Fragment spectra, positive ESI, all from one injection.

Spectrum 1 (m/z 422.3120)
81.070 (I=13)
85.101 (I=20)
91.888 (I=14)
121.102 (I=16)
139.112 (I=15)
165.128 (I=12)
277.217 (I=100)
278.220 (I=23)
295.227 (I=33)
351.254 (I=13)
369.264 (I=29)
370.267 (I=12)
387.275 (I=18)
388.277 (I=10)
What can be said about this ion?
Peaks explained: 369.264 C21H37O5+, 295.227 C18H31O3+, 277.217 C18H29O2+, 85.101 C6H13+. C21H44NO7+; most likely C21H40O7 as [M+NH4]+. No structure assigned. Class: Fatty Acyls. Elutes at 3.9 min.

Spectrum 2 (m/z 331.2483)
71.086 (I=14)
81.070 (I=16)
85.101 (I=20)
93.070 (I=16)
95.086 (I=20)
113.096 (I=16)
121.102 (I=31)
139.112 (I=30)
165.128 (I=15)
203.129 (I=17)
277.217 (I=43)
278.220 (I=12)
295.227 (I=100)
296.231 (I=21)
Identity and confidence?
Fragments: 295.227 C18H31O3+, 277.217 C18H29O2+, 139.112 C9H15O+, 121.102 C9H13+, 95.086 C7H11+, 85.101 C6H13+. C18H35O5+; most likely C18H34O5 as [M+H]+. No structure assigned. Elutes at 4.1 min.

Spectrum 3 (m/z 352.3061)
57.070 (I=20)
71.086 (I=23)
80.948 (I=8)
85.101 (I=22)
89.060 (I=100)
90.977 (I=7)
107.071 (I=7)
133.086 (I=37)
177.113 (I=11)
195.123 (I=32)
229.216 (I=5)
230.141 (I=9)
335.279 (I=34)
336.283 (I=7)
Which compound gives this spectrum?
Fragments: 335.279 C18H39O5+, 195.123 C8H19O5+, 85.101 C6H13+, 71.086 C5H11+. C18H42NO5+; most likely C18H38O5 as [M+NH4]+. No structure assigned. Class: Organooxygen compounds. Elutes at 5.4 min.
Possible structures for C18H38O5 [M+NH4]+ (probability): 2-[2-[2-(2-decoxyethoxy)ethoxy]ethoxy]ethanol, CCCCCCCCCCOCCOCCOCCOCCO, p=0.37 | 2-[2-[2-[2-(8-methylnonoxy)ethoxy]ethoxy]ethoxy]ethanol, CC(C)CCCCCCCOCCOCCOCCOCCO, p=0.05 | something else, p=0.58

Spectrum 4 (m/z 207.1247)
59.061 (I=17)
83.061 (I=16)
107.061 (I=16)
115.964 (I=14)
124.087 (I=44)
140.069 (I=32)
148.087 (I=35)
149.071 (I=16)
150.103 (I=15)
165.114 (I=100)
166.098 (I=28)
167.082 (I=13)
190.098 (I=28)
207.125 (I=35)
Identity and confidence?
Assigned ions: 190.098 C10H12N3O+, 166.098 C8H12N3O+, 165.114 C8H13N4+, 148.087 C8H10N3+, 124.087 C6H10N3+, 59.061 C2H7N2+. Ion formula C10H15N4O+; adduct and structure open. Elutes at 8.3 min.

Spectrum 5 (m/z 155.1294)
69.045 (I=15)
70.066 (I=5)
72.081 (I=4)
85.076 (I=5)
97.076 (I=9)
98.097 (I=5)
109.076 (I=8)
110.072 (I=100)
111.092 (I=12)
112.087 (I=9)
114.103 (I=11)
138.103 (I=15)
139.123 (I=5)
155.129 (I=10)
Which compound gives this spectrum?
Fragments: 138.103 C7H12N3+, 110.072 C5H8N3+, 69.045 C3H5N2+. Ion formula C7H15N4+; adduct and structure open. Elutes at 7.8 min.

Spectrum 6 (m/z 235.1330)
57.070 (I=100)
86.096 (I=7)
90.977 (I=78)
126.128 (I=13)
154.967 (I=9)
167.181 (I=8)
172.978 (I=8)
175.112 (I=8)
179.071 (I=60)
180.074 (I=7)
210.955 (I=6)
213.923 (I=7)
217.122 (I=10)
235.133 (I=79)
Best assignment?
Main product ions: 217.122 C14H17O2+, 179.071 C10H11O3+, 175.112 C12H15O+, 57.070 C4H9+. C14H19O3+; most likely C14H18O3 as [M+H]+. No structure assigned. Elutes at 4.6 min.

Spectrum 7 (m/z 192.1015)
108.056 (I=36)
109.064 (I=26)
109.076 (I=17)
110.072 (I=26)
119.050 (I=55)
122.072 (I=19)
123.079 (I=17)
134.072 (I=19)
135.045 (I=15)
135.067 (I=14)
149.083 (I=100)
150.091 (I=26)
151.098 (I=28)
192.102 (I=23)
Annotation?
Main product ions: 150.091 C9H12NO+, 119.050 C8H7O+. Precursor ion composition C11H14NO2+; no structure assigned. Elutes at 6.7 min.

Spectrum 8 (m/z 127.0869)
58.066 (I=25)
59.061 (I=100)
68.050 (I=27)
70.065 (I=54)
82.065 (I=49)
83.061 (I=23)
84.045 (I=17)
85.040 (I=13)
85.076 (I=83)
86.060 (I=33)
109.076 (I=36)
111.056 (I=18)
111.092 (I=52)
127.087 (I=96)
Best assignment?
Assigned ions: 85.076 C4H9N2+, 82.065 C5H8N+, 70.065 C4H8N+, 59.061 C2H7N2+. Ion formula C6H11N2O+; adduct and structure open. Elutes at 8.3 min.

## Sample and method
Instrument: Q Exactive
Run type: blank
Method: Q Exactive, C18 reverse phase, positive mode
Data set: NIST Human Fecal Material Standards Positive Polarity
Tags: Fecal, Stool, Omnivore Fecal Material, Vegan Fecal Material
